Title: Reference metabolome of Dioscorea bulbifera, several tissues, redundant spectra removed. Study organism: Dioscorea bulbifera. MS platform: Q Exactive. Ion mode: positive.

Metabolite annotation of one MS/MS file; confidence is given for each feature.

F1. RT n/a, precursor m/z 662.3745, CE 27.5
strong (>30%): 630.2268 465.2841 [C26H41O7+ (loss of C6H15NO6)] 447.2737 255.1590 [C14H23O4+] 211.1325 [C12H19O3+] 193.1222 [C12H17O2+] 135.1167 [C10H15+] 107.0857 [C8H11+] 93.0703 [C7H9+] 91.0547 [C7H7+] 81.0705 [C6H9+] 81.0341 [C5H5O+] 79.0548 [C6H7+] 67.0549 [C5H7+]
medium (5-30%): 620.2399 619.2335 285.1695 [C15H25O5+] 267.1590 [C15H23O4+] 254.1979 157.1012 [C12H13+] 119.0856 [C9H11+] 105.0702 [C8H9+] 95.0496 [C6H7O+] 85.0290 [C4H5O2+] 83.0497 [C5H7O+] 69.0706 [C5H9+] 57.0343 [C3H5O+] 55.0550 [C4H7+]
Interpretation: Ion C32H56NO13+, likely [M+NH4]+ of C32H52O13; structure open. Confidence 0.92.

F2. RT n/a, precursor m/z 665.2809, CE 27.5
strong (>30%): 615.2441 [C33H35N4O8+ (loss of CH6O2)] 474.1655 [C26H24N3O6+ (loss of C8H17NO4)] 313.1178 [C17H17N2O4+] 303.1336 [C16H19N2O4+] 140.0704 [C7H10NO2+]
medium (5-30%): 616.2474 597.2337 [C33H33N4O7+ (loss of CH8O3)] 506.1910 [C27H28N3O7+ (loss of C7H13NO3)] 476.1815 [C26H26N3O6+ (loss of C8H15NO4)] 475.1733 446.1720 416.1604 [C24H22N3O4+] 415.1521 414.1443 [C24H20N3O4+] 406.1765 [C23H24N3O4+] 387.1573 386.1503 [C23H20N3O3+] 345.1447 [C18H21N2O5+] 331.1298 [C17H19N2O5+] 285.1231 [C16H17N2O3+] 243.1125 [C14H15N2O2+] 206.0811 [C11H12NO3+] 204.0655 [C11H10NO3+] 176.0706 [C10H10NO2+] 174.0548 [C10H8NO2+] 172.0393 [C10H6NO2+] 146.0598 [C9H8NO+] 122.0602 [C7H8NO+]
Interpretation: Ion C34H41N4O10+, likely [M+H]+ of C34H40N4O10; structure open. Likely class: Tetrapyrroles and derivatives. Confidence 0.97.

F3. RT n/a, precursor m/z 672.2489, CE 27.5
strong (>30%): 311.1273 [C19H19O4+] 287.1273 [C17H19O4+] 269.1168 [C17H17O3+] 245.1169 [C15H17O3+] 137.0595 [C8H9O2+] 135.0803 [C9H11O+] 127.0390 [C6H7O3+] 121.0648 [C8H9O+] 85.0289 [C4H5O2+]
medium (5-30%): 353.1378 [C21H21O5+] 335.1273 [C21H19O4+] 161.0596 [C10H9O2+] 159.0288 [C6H7O5+] 151.0751 [C9H11O2+] 147.0439 [C9H7O2+] 145.0492 [C6H9O4+] 133.0647 [C9H9O+] 123.0440 [C7H7O2+] 109.0286 [C6H5O2+] 105.0701 [C8H9+] 105.0185 [C3H5O4+] 99.0444 [C5H7O2+] 97.0288 [C5H5O2+] 91.0547 [C7H7+] 87.0082 [C3H3O3+] 81.0340 [C5H5O+] 73.0292 [C3H5O2+] 69.0342 [C4H5O+]
Interpretation: Ion C30H42NO16+, likely [M+NH4]+ of C30H38O16; structure open. Likely class: Stilbenes. Confidence 0.98.

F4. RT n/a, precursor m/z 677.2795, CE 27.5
strong (>30%): 677.2791 [precursor] 645.2549 [C34H37N4O9+ (loss of CH4O)] 627.2446 [C34H35N4O8+ (loss of CH6O2)] 599.2486 [C33H35N4O7+ (loss of C2H6O3)] 512.2007 [C26H30N3O8+ (loss of C9H11NO2)] 446.1702 [C25H24N3O5+] 434.1704 [C24H24N3O5+] 416.1601 [C24H22N3O4+] 269.1284 [C16H17N2O2+] 253.1950 [C19H25+] 251.1175 [C16H15N2O+] 166.0861 [C9H12NO2+] 138.0911 [C8H12NO+] 120.0808 [C8H10N+] 110.0965 [C7H12N+] 96.0811 [C6H10N+]
medium (5-30%): 659.2680 [C35H39N4O9+ (loss of H2O)] 617.2588 [C33H37N4O8+ (loss of C2H4O2)] 581.2362 506.1905 [C27H28N3O7+ (loss of C8H13NO3)] 494.1923 [C26H28N3O7+ (loss of C9H13NO3)] 400.1645 [C24H22N3O3+] 249.1012 [C16H13N2O+] 120.0444 [C7H6NO+] 108.0810 [C7H10N+] 95.0733 94.0656 [C6H8N+] 93.0702 [C7H9+]
Interpretation: Ion C35H41N4O10+, likely [M+H]+ of C35H40N4O10; structure open. Likely class: Tetrapyrroles and derivatives. Confidence 0.93.
Ranked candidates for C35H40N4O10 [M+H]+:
  COC(=O)C1C(=O)c2c([nH]c(Cc3[nH]c(C=O)c(C)c3CCO)c2C)C1=C1N=C(C=C2NC(=O)C(C(O)CO)=C2C)C(C)C1CCC(=O)O (in silico) 15%
  other 85%

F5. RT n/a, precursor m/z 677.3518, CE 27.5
strong (>30%): 659.3420 [C36H51O11+ (loss of H2O)] 411.2889 [C27H39O3+] 393.2776 [C27H37O2+] 253.1947 [C19H25+] 213.1635 [C16H21+] 179.1063 [C11H15O2+] 165.0909 [C10H13O2+] 157.1009 [C12H13+] 127.0389 [C6H7O3+] 123.0440 [C7H7O2+] 109.0285 [C6H5O2+] 105.0702 [C8H9+] 95.0858 [C7H11+] 95.0495 [C6H7O+] 93.0703 [C7H9+] 85.0289 [C4H5O2+] 81.0704 [C6H9+] 81.0340 [C5H5O+] 69.0341 [C4H5O+] 67.0549 [C5H7+]
medium (5-30%): 677.3516 [precursor] 211.1479 [C16H19+] 145.1008 [C11H13+] 141.0907 [C8H13O2+] 133.1010 [C10H13+] 131.0854 [C10H11+] 109.1014 [C8H13+] 85.0652 [C5H9O+]
Interpretation: Composition C36H53O12+; not identified further. Likely class: Steroids and steroid derivatives. Confidence 0.99.

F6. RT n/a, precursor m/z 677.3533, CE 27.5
strong (>30%): 659.3433 [C36H51O11+ (loss of H2O)] 499.1822 [C23H31O12+ (loss of C13H22)] 484.1586 [C22H28O12+•] 411.2892 [C27H39O3+] 393.2782 [C27H37O2+] 213.1634 [C16H21+] 179.1065 [C11H15O2+] 165.0909 [C10H13O2+] 123.0441 [C7H7O2+] 109.0286 [C6H5O2+] 81.0704 [C6H9+] 67.0550 [C5H7+]
medium (5-30%): 646.2499 645.2430 498.1787 485.1665 [C22H29O12+ (loss of C14H24)] 480.3035 [C34H40O2+•] 471.1496 [C21H27O12+] 157.1011 [C12H13+] 127.0389 [C6H7O3+] 105.0702 [C8H9+] 95.0859 [C7H11+] 95.0496 [C6H7O+] 93.0703 [C7H9+] 85.0653 [C5H9O+] 85.0289 [C4H5O2+] 81.0340 [C5H5O+] 69.0341 [C4H5O+]
Interpretation: Composition C36H53O12+; not identified further. Likely class: Steroids and steroid derivatives. Confidence 0.99.

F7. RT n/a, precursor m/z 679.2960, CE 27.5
strong (>30%): 679.2941 [precursor] 647.2702 [C34H39N4O9+ (loss of CH4O)] 619.2759 [C33H39N4O8+ (loss of C2H4O2)] 583.2559 514.2180 [C26H32N3O8+ (loss of C9H11NO2)] 430.1750 [C25H24N3O4+] 406.1753 [C23H24N3O4+] 297.1232 [C17H17N2O3+] 166.0862 [C9H12NO2+] 138.0912 [C8H12NO+] 120.0809 [C8H10N+] 110.0966 [C7H12N+] 96.0811 [C6H10N+]
medium (5-30%): 587.2485 [C32H35N4O7+ (loss of C3H8O3)] 526.2169 [C27H32N3O8+ (loss of C8H11NO2)] 482.1908 [C25H28N3O7+ (loss of C10H15NO3)] 466.1965 [C25H28N3O6+] 462.2013 [C26H28N3O5+] 454.1962 [C24H28N3O6+] 388.1656 [C23H22N3O3+] 309.1228 [C18H17N2O3+] 279.1121 [C17H15N2O2+] 269.1281 [C16H17N2O2+] 251.1172 [C16H15N2O+] 239.1170 [C15H15N2O+] 225.1023 [C14H13N2O+] 95.0735 93.0702 [C7H9+]
Interpretation: Ion C35H43N4O10+, likely [M+H]+ of C35H42N4O10; structure open. Likely class: Tetrapyrroles and derivatives. Confidence 0.98.
Ranked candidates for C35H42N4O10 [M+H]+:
  Hv-NCC-1, COC(=O)C1C(=O)c2c([nH]c(Cc3[nH]c(C=O)c(C)c3CCO)c2C)C1c1[nH]c(CC2NC(=O)C(C(O)CO)=C2C)c(C)c1CCC(=O)O 41%
  other 59%

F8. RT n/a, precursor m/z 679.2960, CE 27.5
strong (>30%): 679.2941 [precursor] 647.2702 [C34H39N4O9+ (loss of CH4O)] 619.2759 [C33H39N4O8+ (loss of C2H4O2)] 583.2559 514.2180 [C26H32N3O8+ (loss of C9H11NO2)] 430.1750 [C25H24N3O4+] 406.1753 [C23H24N3O4+] 297.1232 [C17H17N2O3+] 166.0862 [C9H12NO2+] 138.0912 [C8H12NO+] 120.0809 [C8H10N+] 110.0966 [C7H12N+] 96.0811 [C6H10N+]
medium (5-30%): 587.2485 [C32H35N4O7+ (loss of C3H8O3)] 526.2169 [C27H32N3O8+ (loss of C8H11NO2)] 482.1908 [C25H28N3O7+ (loss of C10H15NO3)] 466.1965 [C25H28N3O6+] 462.2013 [C26H28N3O5+] 454.1962 [C24H28N3O6+] 388.1656 [C23H22N3O3+] 309.1228 [C18H17N2O3+] 279.1121 [C17H15N2O2+] 269.1281 [C16H17N2O2+] 251.1172 [C16H15N2O+] 239.1170 [C15H15N2O+] 225.1023 [C14H13N2O+] 95.0735 93.0702 [C7H9+]
Interpretation: Ion C35H43N4O10+, likely [M+H]+ of C35H42N4O10; structure open. Likely class: Tetrapyrroles and derivatives. Confidence 0.98.
Ranked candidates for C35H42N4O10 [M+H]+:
  Hv-NCC-1, COC(=O)C1C(=O)c2c([nH]c(Cc3[nH]c(C=O)c(C)c3CCO)c2C)C1c1[nH]c(CC2NC(=O)C(C(O)CO)=C2C)c(C)c1CCC(=O)O 41%
  other 59%

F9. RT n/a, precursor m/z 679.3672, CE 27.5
strong (>30%): 253.1947 [C19H25+]
medium (5-30%): 661.3563 [C36H53O11+ (loss of H2O)] 519.2582 [C28H39O9+ (loss of C8H16O3)] 271.2050 [C19H27O+] 171.1166 [C13H15+] 159.1166 [C12H15+] 159.0285 [C6H7O5+] 157.1010 [C12H13+] 147.1165 [C11H15+] 145.1010 [C11H13+] 143.0854 [C11H11+] 133.1011 [C10H13+] 131.0854 [C10H11+] 127.0389 [C6H7O3+] 121.1012 [C9H13+] 109.1014 [C8H13+] 109.0286 [C6H5O2+] 107.0857 [C8H11+] 105.0701 [C8H9+] 97.0287 [C5H5O2+] 93.0703 [C7H9+] 87.0081 [C3H3O3+] 85.0653 [C5H9O+] 85.0289 [C4H5O2+] 81.0704 [C6H9+] 81.0340 [C5H5O+] 69.0342 [C4H5O+] 67.0549 [C5H7+]
Interpretation: Ion C36H55O12+, likely [M+H]+ of C36H54O12; structure open. Confidence 0.98.

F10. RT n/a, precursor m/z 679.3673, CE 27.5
strong (>30%): 253.1947 [C19H25+]
medium (5-30%): 661.3569 [C36H53O11+ (loss of H2O)] 519.2581 [C28H39O9+ (loss of C8H16O3)] 271.2053 [C19H27O+] 171.1166 [C13H15+] 159.1166 [C12H15+] 159.0285 [C6H7O5+] 157.1010 [C12H13+] 147.1165 [C11H15+] 145.1010 [C11H13+] 145.0493 [C6H9O4+] 143.0854 [C11H11+] 133.1010 [C10H13+] 131.0854 [C10H11+] 127.0389 [C6H7O3+] 121.1012 [C9H13+] 109.1013 [C8H13+] 109.0286 [C6H5O2+] 107.0857 [C8H11+] 105.0701 [C8H9+] 93.0702 [C7H9+] 87.0081 [C3H3O3+] 85.0652 [C5H9O+] 85.0289 [C4H5O2+] 81.0704 [C6H9+] 81.0340 [C5H5O+] 69.0341 [C4H5O+] 67.0549 [C5H7+]
Interpretation: Ion C36H55O12+, likely [M+H]+ of C36H54O12; structure open. Confidence 0.98.

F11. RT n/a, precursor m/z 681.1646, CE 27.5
strong (>30%): 287.0544 [C15H11O6+]
medium (5-30%): 127.0389 [C6H7O3+] 109.0286 [C6H5O2+] 85.0289 [C4H5O2+] 71.0498 [C4H7O+]
weak (<5%): 329.0653 319.1274 301.1154 288.0576 259.1076 231.0481 165.0179 159.0287 153.0178 145.0495 129.0543 121.0284 105.0186 99.0444 97.0288 87.0081 81.0340 [C5H5O+] 73.0290 69.0342 [C4H5O+] 57.0341 55.0185 53.0392
Interpretation: Composition C30H33O18+; not identified further. Likely class: Flavonoids. Confidence 1.00.

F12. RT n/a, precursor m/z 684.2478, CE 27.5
strong (>30%): 265.1067 [C14H17O5+] 217.0855 [C13H13O3+] 205.0855 [C12H13O3+] 190.0621 [C11H10O3+•] 173.0594 [C11H9O2+] 167.0701 [C9H11O3+]
medium (5-30%): 401.1586 [C22H25O7+] 383.1488 [C22H23O6+] 330.1096 [C18H18O6+•] 315.0870 [C17H15O6+] 247.0963 [C14H15O4+] 235.0957 [C13H15O4+] 203.0699 [C12H11O3+] 159.0802 [C11H11O+] 156.0565 145.0644 [C10H9O+] 127.0388 [C6H7O3+] 117.0699 [C9H9+] 109.0286 [C6H5O2+] 107.0493 [C7H7O+] 105.0185 [C3H5O4+] 101.1154 100.1123 97.0287 [C5H5O2+] 87.0081 [C3H3O3+] 85.0288 [C4H5O2+] 81.0339 [C5H5O+] 69.0342 [C4H5O+]
Interpretation: Ion C31H42NO16+, likely [M+NH4]+ of C31H38O16; structure open. Likely class: Lignan glycosides. Confidence 1.00.
Ranked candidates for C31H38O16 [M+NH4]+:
  COc1cc(C2OCC3C(c4cc(OC)c(OC5OC(COC(=O)CC(=O)O)C(O)C(O)C5O)c(OC)c4)OCC23)cc(OC)c1O (in silico) 21%
  other 79%

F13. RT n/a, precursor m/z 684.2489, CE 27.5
strong (>30%): 257.1168 [C16H17O3+]
medium (5-30%): 242.0933 231.0497 [C9H11O7+] 226.0983 225.0906 [C15H13O2+] 197.0959 [C14H13O+] 167.0704 [C9H11O3+] 145.0493 [C6H9O4+] 127.0389 [C6H7O3+] 109.0286 [C6H5O2+] 105.0185 [C3H5O4+] 97.0288 [C5H5O2+] 87.0081 [C3H3O3+] 85.0289 [C4H5O2+] 81.0340 [C5H5O+] 69.0342 [C4H5O+]
weak (<5%): 258.1201 249.0602 239.1060 224.0829 213.0394 211.0754 167.0851 165.0695 159.0285 99.0443 73.0290 55.0187
Interpretation: Ion C31H42NO16+, likely [M+NH4]+ of C31H38O16; structure open. Confidence 0.97.

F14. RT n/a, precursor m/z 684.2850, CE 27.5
strong (>30%): 167.0700 [C9H11O3+]
medium (5-30%): 419.2054 [C23H31O7+] 85.0289 [C4H5O2+]
weak (<5%): 401.1951 237.1114 219.1012 207.1012 205.0855 193.0856 181.0855 168.0735 161.0595 159.0288 152.0465 145.0492 133.0647 127.0389 [C6H7O3+] 124.0518 123.0440 109.0286 105.0700 105.0184 99.0443 97.0287 87.0081 81.0340 69.0342 55.0186
Interpretation: Ion C32H46NO15+, likely [M+NH4]+ of C32H42O15; structure open. Confidence 0.97.

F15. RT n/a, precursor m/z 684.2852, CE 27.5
strong (>30%): 167.0701 [C9H11O3+]
medium (5-30%): 419.2059 [C23H31O7+]
weak (<5%): 522.3774 486.3565 415.2124 401.1953 265.1430 237.1119 207.1008 193.0858 181.0854 168.0735 161.0600 159.0287 152.0468 133.0648 127.0391 123.0440 109.0287 107.0493 105.0184 97.0288 87.0080 85.0290 [C4H5O2+] 81.0341 78.0470 69.0342 53.0394
Interpretation: Ion C32H46NO15+, likely [M+NH4]+ of C32H42O15; structure open. Confidence 0.97.

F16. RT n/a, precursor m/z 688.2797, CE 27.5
strong (>30%): 405.1901 [C22H29O7+] 167.0701 [C9H11O3+]
medium (5-30%): 387.1797 [C22H27O6+] 355.1533 [C21H23O5+] 193.0856 [C11H13O3+] 181.0860 [C10H13O3+] 163.0752 [C10H11O2+] 161.0597 [C10H9O2+] 131.0490 [C9H7O+] 107.0495 [C7H7O+]
weak (<5%): 237.1125 233.1168 219.1006 187.0749 179.0700 152.0468 151.0751 145.0646 137.0597 133.0646 [C9H9O+] 124.0520 123.0440 [C7H7O2+] 105.0701 [C8H9+] 103.0544 85.0289 [C4H5O2+] 81.0340 79.0548 69.0341
Interpretation: Ion C31H46NO16+, likely [M+NH4]+ of C31H42O16; structure open. Likely class: Lignan glycosides. Confidence 0.99.

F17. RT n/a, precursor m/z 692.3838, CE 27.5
strong (>30%): 495.2942 [C27H43O8+ (loss of C6H15NO6)] 423.2741 [C24H39O6+] 269.1742 [C15H25O4+] 229.1431 [C12H21O4+] 109.1013 [C8H13+] 93.0703 [C7H9+] 81.0704 [C6H9+] 79.0548 [C6H7+] 67.0549 [C5H7+] 55.0550 [C4H7+]
medium (5-30%): 513.3060 [C27H45O9+ (loss of C6H13NO5)] 301.1639 [C15H25O6+] 195.1376 [C12H19O2+] 173.1170 [C9H17O3+] 149.1322 [C11H17+] 135.1167 [C10H15+] 133.1011 [C10H13+] 125.0962 [C8H13O+] 121.1012 [C9H13+] 107.0857 [C8H11+] 105.0700 [C8H9+] 97.1015 [C7H13+] 95.0858 [C7H11+] 91.0546 [C7H7+] 85.0288 [C4H5O2+] 83.0860 [C6H11+] 69.0705 [C5H9+] 57.0342 [C3H5O+]
Interpretation: Ion C33H58NO14+, likely [M+NH4]+ of C33H54O14; structure open. Confidence 0.95.

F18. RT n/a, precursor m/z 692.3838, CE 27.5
strong (>30%): 495.2951 [C27H43O8+ (loss of C6H15NO6)] 269.1744 [C15H25O4+] 229.1433 [C12H21O4+] 109.1014 [C8H13+] 93.0703 [C7H9+] 91.0546 [C7H7+] 81.0704 [C6H9+] 79.0548 [C6H7+] 67.0549 [C5H7+] 55.0550 [C4H7+]
medium (5-30%): 513.3054 [C27H45O9+ (loss of C6H13NO5)] 423.2739 [C24H39O6+] 301.1643 [C15H25O6+] 195.1381 [C12H19O2+] 173.1173 [C9H17O3+] 163.1117 [C11H15O+] 133.1012 [C10H13+] 125.0960 [C8H13O+] 107.0858 [C8H11+] 105.0701 [C8H9+] 97.1014 [C7H13+] 95.0860 [C7H11+] 85.0289 [C4H5O2+] 83.0861 [C6H11+] 83.0497 [C5H7O+] 81.0341 [C5H5O+] 69.0705 [C5H9+] 57.0342 [C3H5O+]
Interpretation: Ion C33H58NO14+, likely [M+NH4]+ of C33H54O14; structure open. Confidence 0.95.

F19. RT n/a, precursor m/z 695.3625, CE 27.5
strong (>30%): 253.1947 [C19H25+] 157.1010 [C12H13+] 85.0289 [C4H5O2+]
medium (5-30%): 677.3527 [C36H53O12+ (loss of H2O)] 659.3414 [C36H51O11+ (loss of 2 H2O)] 519.2584 [C28H39O9+ (loss of C8H16O4)] 393.2781 [C27H37O2+] 271.2053 [C19H27O+] 171.1167 [C13H15+] 159.1167 [C12H15+] 159.0286 [C6H7O5+] 147.1166 [C11H15+] 145.1010 [C11H13+] 143.0854 [C11H11+] 133.1011 [C10H13+] 131.0854 [C10H11+] 127.0389 [C6H7O3+] 121.1012 [C9H13+] 109.0286 [C6H5O2+] 107.0858 [C8H11+] 105.0701 [C8H9+] 97.0288 [C5H5O2+] 93.0703 [C7H9+] 87.0081 [C3H3O3+] 81.0705 [C6H9+] 81.0340 [C5H5O+] 69.0342 [C4H5O+] 67.0549 [C5H7+]
Interpretation: Ion C36H55O13+, likely [M+H]+ of C36H54O13; structure open. Confidence 0.94.

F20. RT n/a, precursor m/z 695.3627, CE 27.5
strong (>30%): 533.3588 271.2052 [C19H27O+] 253.1949 [C19H25+] 157.1011 [C12H13+] 85.0289 [C4H5O2+]
medium (5-30%): 519.2574 [C28H39O9+ (loss of C8H16O4)] 429.2993 [C27H41O4+] 411.2890 [C27H39O3+] 171.1168 [C13H15+] 159.1165 [C12H15+] 147.1167 [C11H15+] 145.1008 [C11H13+] 133.1011 [C10H13+] 131.0856 [C10H11+] 127.0390 [C6H7O3+] 121.1013 [C9H13+] 109.1015 [C8H13+] 109.0286 [C6H5O2+] 107.0857 [C8H11+] 105.0701 [C8H9+] 97.0287 [C5H5O2+] 95.0860 [C7H11+] 93.0702 [C7H9+] 87.0081 [C3H3O3+] 81.0705 [C6H9+] 81.0340 [C5H5O+] 69.0342 [C4H5O+] 67.0550 [C5H7+]
Interpretation: Ion C36H55O13+, likely [M+H]+ of C36H54O13; structure open. Confidence 0.94.

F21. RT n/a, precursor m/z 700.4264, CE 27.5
strong (>30%): 503.3360 [C30H47O6+ (loss of C6H15NO6)] 275.1997 [C18H27O2+] 229.1432 [C12H21O4+] 109.1014 [C8H13+] 105.0701 [C8H9+] 67.0549 [C5H7+]
medium (5-30%): 349.2370 [C21H33O4+] 173.1168 [C9H17O3+] 159.1164 [C12H15+] 145.1009 [C11H13+] 133.1010 [C10H13+] 131.0856 [C10H11+] 119.0856 [C9H11+] 117.0701 [C9H9+] 107.0859 [C8H11+] 107.0497 [C7H7O+] 97.0652 [C6H9O+] 95.0859 [C7H11+] 95.0493 [C6H7O+] 93.0704 [C7H9+] 91.0546 [C7H7+] 83.0859 [C6H11+] 81.0704 [C6H9+] 79.0548 [C6H7+] 69.0706 [C5H9+] 55.0550 [C4H7+] 55.0185 [C3H3O+]
weak (<5%): 57.0341 [C3H5O+]
Interpretation: Ion C36H62NO12+, likely [M+NH4]+ of C36H58O12; structure open. Confidence 0.98.

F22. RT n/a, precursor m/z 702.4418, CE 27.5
strong (>30%): 333.2418 [C21H33O3+] 259.2054 [C18H27O+] 229.1432 [C12H21O4+] 119.0856 [C9H11+] 109.1014 [C8H13+] 105.0702 [C8H9+] 93.0703 [C7H9+] 91.0546 [C7H7+] 81.0704 [C6H9+] 79.0548 [C6H7+] 67.0549 [C5H7+]
medium (5-30%): 505.3512 [C30H49O6+ (loss of C6H15NO6)] 487.3413 241.1944 [C18H25+] 173.1171 [C9H17O3+] 161.1326 [C12H17+] 159.1167 [C12H15+] 147.1167 [C11H15+] 145.1010 [C11H13+] 133.1011 [C10H13+] 131.0854 [C10H11+] 121.1012 [C9H13+] 107.0858 [C8H11+] 95.0859 [C7H11+] 81.0340 [C5H5O+] 69.0706 [C5H9+] 57.0343 [C3H5O+] 55.0551 [C4H7+]
Interpretation: Ion C36H64NO12+, likely [M+NH4]+ of C36H60O12; structure open. Confidence 0.94.
